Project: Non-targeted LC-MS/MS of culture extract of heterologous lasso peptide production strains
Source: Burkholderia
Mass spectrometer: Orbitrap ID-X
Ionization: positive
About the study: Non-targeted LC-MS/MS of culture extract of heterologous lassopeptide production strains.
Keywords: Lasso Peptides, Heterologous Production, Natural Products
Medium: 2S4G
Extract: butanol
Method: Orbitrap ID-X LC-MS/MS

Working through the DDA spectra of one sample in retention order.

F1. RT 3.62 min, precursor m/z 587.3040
86.0965 Th / 100 <C5H12N+>, 127.0866 Th / 40 <C6H11N2O+>, 132.0656 Th / 40 <C5H10NO3+>, 143.1180 Th / 97 <C7H15N2O+>, 171.0767 Th / 25 <C7H11N2O3+>, 171.1130 Th / 26 <C8H15N2O2+>, 211.1808 Th / 87 <C12H23N2O+>, 239.1759 Th / 25 <C13H23N2O2+>, 286.1404 Th / 44 <C12H20N3O5+>, 343.1615 Th / 62 <C14H23N4O6+>, 354.2026 Th / 29 <C17H28N3O5+>, 410.2403 Th / 22, 428.2506 Th / 64, 456.2451 Th / 43 <C20H34N5O7+>
Assignment: Ion C25H43N6O10+, likely [M+H]+ of C25H42N6O10; structure open.

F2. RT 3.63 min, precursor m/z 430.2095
70.0651 Th / 100 <C4H8N+>, 86.0964 Th / 11 <C5H12N+>, 127.0866 Th / 24 <C6H11N2O+>, 155.0816 Th / 12 <C7H11N2O2+>, 159.0918 Th / 5 <C10H11N2+>, 188.0709 Th / 12 <C11H10NO2+>, 205.0974 Th / 8 <C11H13N2O2+>, 226.1190 Th / 6 <C10H16N3O3+>, 302.1504 Th / 42 <C16H20N3O3+>
Assignment: Ion C21H28N5O5+, likely [M+H]+ of C21H27N5O5; structure open.
Ranked candidates for C21H27N5O5 [M+H]+: CC(N)C(=O)NCC(=O)N1CCCC1C(=O)NC(Cc1c[nH]c2ccccc12)C(=O)O (in silico) (0.18) | none of these (0.82)

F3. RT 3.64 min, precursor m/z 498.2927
70.0650 Th / 82 <C4H8N+>, 72.0806 Th / 7 <C4H10N+>, 86.0599 Th / 7 <C4H8NO+>, 86.0962 Th / 27 <C5H12N+>, 132.0653 Th / 44 <C5H10NO3+>, 169.1334 Th / 100 <C9H17N2O+>, 183.1491 Th / 6 <C10H19N2O+>, 197.1283 Th / 37 <C10H17N2O2+>, 251.1389 Th / 13 <C13H19N2O3+>, 254.1498 Th / 82 <C12H20N3O3+>, 279.1338 Th / 6 <C14H19N2O4+>, 339.2386 Th / 55, 367.2334 Th / 41 <C18H31N4O4+>, 498.2914 Th / 11 <C23H40N5O7+ precursor>
Assignment: Ion C23H40N5O7+, likely [M+H]+ of C23H39N5O7; structure open.

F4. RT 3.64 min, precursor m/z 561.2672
86.0599 Th / 5 <C4H8NO+>, 86.0962 Th / 6 <C5H12N+>, 120.0807 Th / 5 <C8H10N+>, 127.0865 Th / 63 <C6H11N2O+>, 155.0815 Th / 26 <C7H11N2O2+>, 171.0765 Th / 6 <C7H11N2O3+>, 224.1037 Th / 14 <C10H14N3O3+>, 242.1141 Th / 11 <C10H16N3O4+>, 263.1397 Th / 100 <C14H19N2O3+>, 281.1255 Th / 11, 299.1363 Th / 9, 320.1266 Th / 4, 320.1619 Th / 23, 561.2729 Th / 16 <C26H37N6O8+ precursor>
Assignment: Ion C26H37N6O8+, likely [M+H]+ of C26H36N6O8; structure open.
Ranked candidates for C26H36N6O8 [M+H]+: NCC(=O)N1CCCC1C(=O)NC(CO)C(=O)NCC(=O)N1CCCC1C(=O)NC(Cc1ccccc1)C(=O)O (in silico) (0.19) | none of these (0.81)

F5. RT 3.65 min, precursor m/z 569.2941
86.0602 Th / 16 <C4H8NO+>, 86.0966 Th / 40 <C5H12N+>, 116.0708 Th / 8 <C5H10NO2+>, 155.0818 Th / 8 <C7H11N2O2+>, 173.0925 Th / 11 <C7H13N2O3+>, 183.1133 Th / 4 <C9H15N2O2+>, 189.0873 Th / 100 <C7H13N2O4+>, 229.1553 Th / 9 <C11H21N2O3+>, 270.1454 Th / 40 <C12H20N3O4+>, 353.2184 Th / 5
Assignment: The ion is C25H41N6O9+. This ion alone may not settle the call.

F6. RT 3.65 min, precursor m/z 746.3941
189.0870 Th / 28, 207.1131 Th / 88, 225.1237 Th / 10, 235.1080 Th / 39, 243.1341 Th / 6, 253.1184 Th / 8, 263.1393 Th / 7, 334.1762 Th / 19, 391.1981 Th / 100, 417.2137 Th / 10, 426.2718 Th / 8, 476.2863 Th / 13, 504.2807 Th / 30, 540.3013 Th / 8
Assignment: Unassigned.

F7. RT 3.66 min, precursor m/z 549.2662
127.0866 Th / 24 <C6H11N2O+>, 155.0815 Th / 13 <C7H11N2O2+>, 205.0972 Th / 18 <C11H13N2O2+>, 212.1032 Th / 5 <C9H14N3O3+>, 233.0922 Th / 9 <C12H13N2O3+>, 263.1389 Th / 100 <C14H19N2O3+>, 269.1240 Th / 8, 320.1605 Th / 21 <C16H22N3O4+>, 421.2078 Th / 6 <C20H29N4O6+>, 495.2229 Th / 5
Assignment: Ion C25H37N6O8+, likely [M+H]+ of C25H36N6O8; structure open.

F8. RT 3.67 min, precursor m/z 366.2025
70.0651 Th / 7 <C4H8N+>, 86.0964 Th / 100 <C5H12N+>, 110.0713 Th / 6 <C5H8N3+>, 120.0808 Th / 40 <C8H10N+>, 125.1074 Th / 9 <C7H13N2+>, 155.1179 Th / 5 <C8H15N2O+>, 166.0864 Th / 43 <C9H12NO2+>, 173.1286 Th / 29 <C8H17N2O2+>, 201.1235 Th / 14 <C9H17N2O3+>, 207.1131 Th / 9 <C11H15N2O2+>, 253.1183 Th / 23 <C12H17N2O4+>
Assignment: Ion C18H28N3O5+, likely [M+H]+ of C18H27N3O5; structure open. Likely class: Polypeptides.
Ranked candidates for C18H27N3O5 [M+H]+: Ile-Ser-Phe, CCC(C)C(N)C(=O)NC(CO)C(=O)NC(Cc1ccccc1)C(=O)O (0.50) | Leu-Ser-Phe, CC(C)CC(N)C(=O)NC(CO)C(=O)NC(Cc1ccccc1)C(=O)O (0.12) | none of these (0.38)

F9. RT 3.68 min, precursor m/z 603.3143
84.0807 Th / 7 <C5H10N+>, 86.0599 Th / 5 <C4H8NO+>, 86.0963 Th / 15 <C5H12N+>, 127.0865 Th / 100 <C6H11N2O+>, 155.0815 Th / 52 <C7H11N2O2+>, 183.1494 Th / 10 <C10H19N2O+>, 250.1555 Th / 13 <C13H20N3O2+>, 268.1661 Th / 8 <C13H22N3O3+>, 279.1347 Th / 86, 297.1926 Th / 6 <C14H25N4O3+>, 325.1875 Th / 15 <C15H25N4O4+>, 336.1560 Th / 60 <C16H22N3O5+>, 422.2407 Th / 6 <C20H32N5O5+>, 603.3130 Th / 23 <C29H43N6O8+ precursor>
Assignment: Ion C29H43N6O8+, likely [M+H]+ of C29H42N6O8; structure open.

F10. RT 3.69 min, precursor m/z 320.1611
70.0650 Th / 100 <C4H8N+>, 116.0706 Th / 40 <C5H10NO2+>, 120.0808 Th / 33 <C8H10N+>, 127.0866 Th / 38 <C6H11N2O+>, 155.0817 Th / 7 <C7H11N2O2+>, 177.1027 Th / 10 <C10H13N2O+>
Assignment: The ion is C16H22N3O4+. May be an in-source fragment. May be an in-source fragment of F4.

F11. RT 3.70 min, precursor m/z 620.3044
86.0963 Th / 88 <C5H12N+>, 120.0807 Th / 88 <C8H10N+>, 132.0654 Th / 100 <C5H10NO3+>, 155.0450 Th / 29 <C6H7N2O3+>, 172.0716 Th / 66 <C6H10N3O3+>, 177.1022 Th / 43 <C10H13N2O+>, 274.1189 Th / 55 <C14H16N3O3+>, 279.1344 Th / 33, 325.1506 Th / 48, 342.1786 Th / 37, 444.2240 Th / 33, 461.2506 Th / 43, 472.2185 Th / 49 <C23H30N5O6+>, 489.2448 Th / 55 <C23H33N6O6+>
Assignment: Ion C28H42N7O9+, likely [M+H]+ of C28H41N7O9; structure open.

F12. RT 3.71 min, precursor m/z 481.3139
86.0962 Th / 11 <C5H12N+>, 110.0710 Th / 63 <C5H8N3+>, 178.1337 Th / 20 <C10H16N3+>, 199.1804 Th / 6 <C11H23N2O+>, 223.1553 Th / 100 <C11H19N4O+>, 251.1503 Th / 62 <C12H19N4O2+>, 346.2239 Th / 15 <C18H28N5O2+>, 364.2343 Th / 7 <C18H30N5O3+>, 481.3129 Th / 5 <C23H41N6O5+ precursor>
Assignment: Ion C23H41N6O5+, likely [M+H]+ of C23H40N6O5; structure open. Likely class: Polypeptides.
Ranked candidates for C23H40N6O5 [M+H]+: CC(C)CC(NC(=O)C(N)Cc1cnc[nH]1)C(=O)NC(CC(C)C)C(=O)NC(C(=O)O)C(C)C (in silico) (0.06) | CCC(C)C(NC(=O)C(N)Cc1cnc[nH]1)C(=O)NC(CC(C)C)C(=O)NC(C(=O)O)C(C)C (in silico) (0.04) | none of these (0.90)

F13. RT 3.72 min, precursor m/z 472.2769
70.0651 Th / 30 <C4H8N+>, 72.0807 Th / 51 <C4H10N+>, 86.0964 Th / 58 <C5H12N+>, 116.0706 Th / 32 <C5H10NO2+>, 127.0866 Th / 25 <C6H11N2O+>, 143.1179 Th / 100 <C7H15N2O+>, 159.1129 Th / 25 <C7H15N2O2+>, 171.1129 Th / 35 <C8H15N2O2+>, 228.1346 Th / 31 <C10H18N3O3+>, 229.1551 Th / 24 <C11H21N2O3+>, 240.1346 Th / 74 <C11H18N3O3+>, 258.1451 Th / 21 <C11H20N3O4+>, 286.1767 Th / 22 <C13H24N3O4+>, 339.2030 Th / 24 <C16H27N4O4+>
Assignment: Ion C21H38N5O7+, likely [M+H]+ of C21H37N5O7; structure open.

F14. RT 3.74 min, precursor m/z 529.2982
86.0600 Th / 29 <C4H8NO+>, 86.0964 Th / 21 <C5H12N+>, 143.0816 Th / 21 <C6H11N2O2+>, 143.1179 Th / 15 <C7H15N2O+>, 171.0766 Th / 62 <C7H11N2O3+>, 171.1127 Th / 5 <C8H15N2O2+>, 188.1031 Th / 5 <C7H14N3O3+>, 189.1235 Th / 14 <C8H17N2O3+>, 228.0982 Th / 8 <C9H14N3O4+>, 229.1551 Th / 7 <C11H21N2O3+>, 246.1452 Th / 6 <C10H20N3O4+>, 284.1610 Th / 22 <C13H22N3O4+>, 341.1821 Th / 6 <C15H25N4O5+>, 359.1926 Th / 100 <C15H27N4O6+>
Assignment: Ion C23H41N6O8+, likely [M+H]+ of C23H40N6O8; structure open.

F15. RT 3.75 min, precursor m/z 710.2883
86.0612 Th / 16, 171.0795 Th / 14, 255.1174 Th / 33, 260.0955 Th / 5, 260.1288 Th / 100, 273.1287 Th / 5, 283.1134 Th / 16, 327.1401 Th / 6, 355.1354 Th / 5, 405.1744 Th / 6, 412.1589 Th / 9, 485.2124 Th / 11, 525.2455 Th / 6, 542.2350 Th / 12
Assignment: Unknown.

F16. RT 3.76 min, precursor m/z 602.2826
84.0807 Th / 100 <C5H10N+>, 89.1072 Th / 6 <C4H13N2+>, 136.0394 Th / 11 <C7H6NO2+>, 150.0915 Th / 10 <C9H12NO+>, 167.1182 Th / 14 <C9H15N2O+>, 214.0505 Th / 6 <C12H8NO3+>, 220.0975 Th / 27 <C12H14NO3+>, 231.0774 Th / 13 <C12H11N2O3+>, 232.0612 Th / 10, 249.0878 Th / 39 <C12H13N2O4+>, 250.0717 Th / 8, 496.1729 Th / 9, 566.2641 Th / 15, 602.2865 Th / 9 <C29H40N5O9+ precursor>
Assignment: Ion C29H40N5O9+, likely [M+H]+ of C29H39N5O9; structure open.

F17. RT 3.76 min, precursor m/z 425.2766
70.0651 Th / 81 <C4H8N+>, 72.0808 Th / 10 <C4H10N+>, 86.0964 Th / 10 <C5H12N+>, 126.1278 Th / 24 <C8H16N+>, 154.1228 Th / 8 <C9H16NO+>, 167.1182 Th / 25 <C9H15N2O+>, 169.1338 Th / 28 <C9H17N2O+>, 183.1495 Th / 100 <C10H19N2O+>, 197.1287 Th / 18 <C10H17N2O2+>, 211.1445 Th / 55 <C11H19N2O2+>, 215.1394 Th / 43 <C10H19N2O3+>, 229.1552 Th / 23 <C11H21N2O3+>, 312.1925 Th / 41 <C15H26N3O4+>, 425.2760 Th / 11 <C21H37N4O5+ precursor>
Assignment: Ion C21H37N4O5+, likely [M+H]+ of C21H36N4O5; structure open.

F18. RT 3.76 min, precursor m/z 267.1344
72.0807 Th / 21 <C4H10N+>, 114.0914 Th / 100 <C6H12NO+>, 131.1180 Th / 98 <C6H15N2O+>, 137.0235 Th / 80 <C7H5O3+>
Assignment: Ion C13H19N2O4+, likely [M+H]+ of C13H18N2O4; structure open.
Ranked candidates for C13H18N2O4 [M+H]+: CC(=O)NCCCCNC(=O)c1cccc(O)c1O (in silico) (0.21) | none of these (0.79)

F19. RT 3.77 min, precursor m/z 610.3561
86.0965 Th / 13 <C5H12N+>, 127.0866 Th / 49 <C6H11N2O+>, 155.0816 Th / 37 <C7H11N2O2+>, 183.1495 Th / 100 <C10H19N2O+>, 215.1393 Th / 77 <C10H19N2O3+>, 226.1191 Th / 38 <C10H16N3O3+>, 240.1707 Th / 12 <C12H22N3O2+>, 272.1609 Th / 45, 311.2083 Th / 49 <C15H27N4O3+>, 339.2032 Th / 27 <C16H27N4O4+>, 368.2297 Th / 27 <C17H30N5O4+>, 396.2250 Th / 44 <C18H30N5O5+>, 482.2975 Th / 20 <C23H40N5O6+>, 610.3524 Th / 21 <C28H48N7O8+ precursor>
Assignment: Ion C28H48N7O8+, likely [M+H]+ of C28H47N7O8; structure open. Likely class: Polypeptides.

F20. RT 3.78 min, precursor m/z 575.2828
127.0865 Th / 65 <C6H11N2O+>, 155.0815 Th / 28 <C7H11N2O2+>, 194.0925 Th / 6 <C9H12N3O2+>, 220.1082 Th / 7 <C11H14N3O2+>, 238.1187 Th / 11 <C11H16N3O3+>, 256.1292 Th / 11 <C11H18N3O4+>, 263.1389 Th / 100 <C14H19N2O3+>, 269.1250 Th / 5 <C11H17N4O4+>, 295.1402 Th / 12 <C13H19N4O4+>, 313.1507 Th / 10 <C13H21N4O5+>, 320.1604 Th / 32 <C16H22N3O4+>, 403.1974 Th / 6 <C20H27N4O5+>, 575.2807 Th / 21 <C27H39N6O8+ precursor>
Assignment: Ion C27H39N6O8+, likely [M+H]+ of C27H38N6O8; structure open.
Ranked candidates for C27H38N6O8 [M+H]+: CC(O)C(NC(=O)C1CCCN1C(=O)CN)C(=O)NCC(=O)N1CCCC1C(=O)NC(Cc1ccccc1)C(=O)O (in silico) (0.16) | none of these (0.84)

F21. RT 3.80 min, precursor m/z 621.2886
86.0963 Th / 100 <C5H12N+>, 120.0807 Th / 56 <C8H10N+>, 132.0655 Th / 66 <C5H10NO3+>, 177.1023 Th / 39 <C10H13N2O+>, 205.0971 Th / 13 <C11H13N2O2+>, 247.1077 Th / 15 <C13H15N2O3+>, 275.1029 Th / 38 <C14H15N2O4+>, 279.1344 Th / 23, 320.1242 Th / 12 <C15H18N3O5+>, 343.1612 Th / 21, 377.1457 Th / 28, 388.1875 Th / 11 <C20H26N3O5+>, 462.2343 Th / 31, 490.2288 Th / 40 <C23H32N5O7+>
Assignment: Ion C28H41N6O10+, likely [M+H]+ of C28H40N6O10; structure open.

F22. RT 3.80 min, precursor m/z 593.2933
86.0601 Th / 36 <C4H8NO+>, 86.0964 Th / 100 <C5H12N+>, 120.0808 Th / 47 <C8H10N+>, 132.0656 Th / 43 <C5H10NO3+>, 143.0816 Th / 22 <C6H11N2O2+>, 171.0766 Th / 87 <C7H11N2O3+>, 177.1024 Th / 33 <C10H13N2O+>, 284.1609 Th / 28 <C13H22N3O4+>, 288.1560 Th / 27 <C12H22N3O5+>, 389.2035 Th / 79 <C16H29N4O7+>, 409.2927 Th / 16 <C20H37N6O3+>, 434.2413 Th / 16, 444.2235 Th / 15, 462.2322 Th / 15 <C19H34N4O9+•>
Assignment: Ion C27H41N6O9+, likely [M+H]+ of C27H40N6O9; structure open.

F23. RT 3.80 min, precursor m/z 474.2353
70.0651 Th / 100 <C4H8N+>, 72.0807 Th / 6 <C4H10N+>, 86.0964 Th / 5 <C5H12N+>, 116.0707 Th / 5 <C5H10NO2+>, 127.0867 Th / 70 <C6H11N2O+>, 155.0818 Th / 30 <C7H11N2O2+>, 165.0663 Th / 6 <C8H9N2O2+>, 194.0930 Th / 9 <C9H12N3O2+>, 212.1038 Th / 9 <C9H14N3O3+>, 263.1401 Th / 59 <C14H19N2O3+>, 309.1573 Th / 5, 320.1620 Th / 13, 456.2268 Th / 6, 474.2377 Th / 6 <C23H32N5O6+ precursor>
Assignment: Ion C23H32N5O6+, likely [M+H]+ of C23H31N5O6; structure open. Likely class: Polypeptides.
Ranked candidates for C23H31N5O6 [M+H]+: NCC(=O)N1CCCC1C(=O)NCC(=O)N1CCCC1C(=O)NC(Cc1ccccc1)C(=O)O (in silico) (0.19) | none of these (0.81)

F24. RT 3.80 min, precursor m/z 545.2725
127.0865 Th / 63 <C6H11N2O+>, 155.0815 Th / 33 <C7H11N2O2+>, 208.1082 Th / 11 <C10H14N3O2+>, 212.1033 Th / 4 <C9H14N3O3+>, 226.1189 Th / 10 <C10H16N3O3+>, 255.1453 Th / 6 <C11H19N4O3+>, 263.1391 Th / 100 <C14H19N2O3+>, 283.1404 Th / 16 <C12H19N4O4+>, 320.1606 Th / 30 <C16H22N3O4+>, 380.1934 Th / 4 <C17H26N5O5+>, 545.2708 Th / 16 <C26H37N6O7+ precursor>
Assignment: Ion C26H37N6O7+, likely [M+H]+ of C26H36N6O7; structure open.
Ranked candidates for C26H36N6O7 [M+H]+: CC(NC(=O)C1CCCN1C(=O)CN)C(=O)NCC(=O)N1CCCC1C(=O)NC(Cc1ccccc1)C(=O)O (in silico) (0.19) | none of these (0.81)

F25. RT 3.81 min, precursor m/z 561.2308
86.0599 Th / 57 <C4H8NO+>, 120.0806 Th / 50 <C8H10N+>, 143.0813 Th / 36 <C6H11N2O2+>, 144.0806 Th / 16 <C10H10N+>, 171.0763 Th / 100 <C7H11N2O3+>, 188.1043 Th / 58, 203.1180 Th / 11 <C12H15N2O+>, 242.1135 Th / 84 <C10H16N3O4+>, 273.1232 Th / 12 <C15H17N2O3+>, 311.1350 Th / 18, 357.1402 Th / 49 <C14H21N4O7+>, 414.1618 Th / 22 <C16H24N5O8+>, 533.2334 Th / 27, 561.2285 Th / 16 <C25H33N6O9+ precursor>
Assignment: Ion C25H33N6O9+, likely [M+H]+ of C25H32N6O9; structure open.
Ranked candidates for C25H32N6O9 [M+H]+: CC1NC(=O)CNC(=O)C2CC(O)CN2C(=O)C(Cc2ccccc2)NC(=O)CNC(=O)C(CC(=O)O)NC1=O (in silico) (0.22) | none of these (0.78)

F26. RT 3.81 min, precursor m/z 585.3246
86.0601 Th / 20 <C4H8NO+>, 86.0964 Th / 32 <C5H12N+>, 132.0656 Th / 15 <C5H10NO3+>, 143.0816 Th / 20 <C6H11N2O2+>, 143.1180 Th / 10 <C7H15N2O+>, 171.0766 Th / 100 <C7H11N2O3+>, 188.1032 Th / 25 <C7H14N3O3+>, 229.1551 Th / 10 <C11H21N2O3+>, 256.1659 Th / 17 <C12H22N3O3+>, 284.1610 Th / 77 <C13H22N3O4+>, 341.1822 Th / 17 <C15H25N4O5+>, 415.2196 Th / 42 <C18H31N4O7+>, 426.2718 Th / 26 <C20H36N5O5+>, 454.2658 Th / 27 <C21H36N5O6+>
Assignment: Ion C26H45N6O9+, likely [M+H]+ of C26H44N6O9; structure open. Likely class: Carboxylic acids and derivatives.

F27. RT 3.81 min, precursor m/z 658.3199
120.0807 Th / 15 <C8H10N+>, 171.0765 Th / 30 <C7H11N2O3+>, 231.1132 Th / 15 <C13H15N2O2+>, 268.1296 Th / 20, 285.1563 Th / 24 <C12H21N4O4+>, 290.1506 Th / 13 <C15H20N3O3+>, 318.1452 Th / 31, 387.2036 Th / 31 <C20H27N4O4+>, 396.1885 Th / 14 <C17H26N5O6+>, 415.1982 Th / 25 <C21H27N4O5+>, 433.2087 Th / 18 <C21H29N4O6+>, 515.2607 Th / 18 <C25H35N6O6+>, 530.2603 Th / 70 <C26H36N5O7+>, 543.2557 Th / 100 <C26H35N6O7+>
Assignment: Ion C31H44N7O9+, likely [M+H]+ of C31H43N7O9; structure open.

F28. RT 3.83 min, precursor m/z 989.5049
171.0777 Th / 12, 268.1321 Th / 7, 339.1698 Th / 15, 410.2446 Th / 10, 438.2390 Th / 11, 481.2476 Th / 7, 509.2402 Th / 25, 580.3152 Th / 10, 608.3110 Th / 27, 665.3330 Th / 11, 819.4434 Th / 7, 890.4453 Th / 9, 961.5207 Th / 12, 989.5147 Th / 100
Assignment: No annotation.

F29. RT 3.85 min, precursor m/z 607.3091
86.0600 Th / 35 <C4H8NO+>, 86.0963 Th / 47 <C5H12N+>, 120.0807 Th / 30 <C8H10N+>, 132.0655 Th / 18 <C5H10NO3+>, 143.0815 Th / 24 <C6H11N2O2+>, 143.1179 Th / 20 <C7H15N2O+>, 171.0765 Th / 100 <C7H11N2O3+>, 205.0972 Th / 17 <C11H13N2O2+>, 249.1236 Th / 17 <C13H17N2O3+>, 256.1655 Th / 18 <C12H22N3O3+>, 272.1245 Th / 29 <C11H18N3O5+>, 284.1609 Th / 41 <C13H22N3O4+>, 403.2191 Th / 65 <C17H31N4O7+>, 437.2030 Th / 44 <C20H29N4O7+>
Assignment: Ion C28H43N6O9+, likely [M+H]+ of C28H42N6O9; structure open.

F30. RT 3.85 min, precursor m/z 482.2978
70.0650 Th / 100 <C4H8N+>, 86.0962 Th / 6 <C5H12N+>, 127.0865 Th / 57 <C6H11N2O+>, 155.0815 Th / 35 <C7H11N2O2+>, 169.1337 Th / 70 <C9H17N2O+>, 183.1495 Th / 9 <C10H19N2O+>, 197.1288 Th / 17 <C10H17N2O2+>, 211.1446 Th / 15 <C11H19N2O2+>, 229.1553 Th / 67 <C11H21N2O3+>, 254.1506 Th / 18 <C12H20N3O3+>, 272.1616 Th / 7, 286.1772 Th / 60 <C13H24N3O4+>, 395.2308 Th / 8, 482.2989 Th / 14 <C23H40N5O6+ precursor>
Assignment: Ion C23H40N5O6+, likely [M+H]+ of C23H39N5O6; structure open. Likely class: Polypeptides.
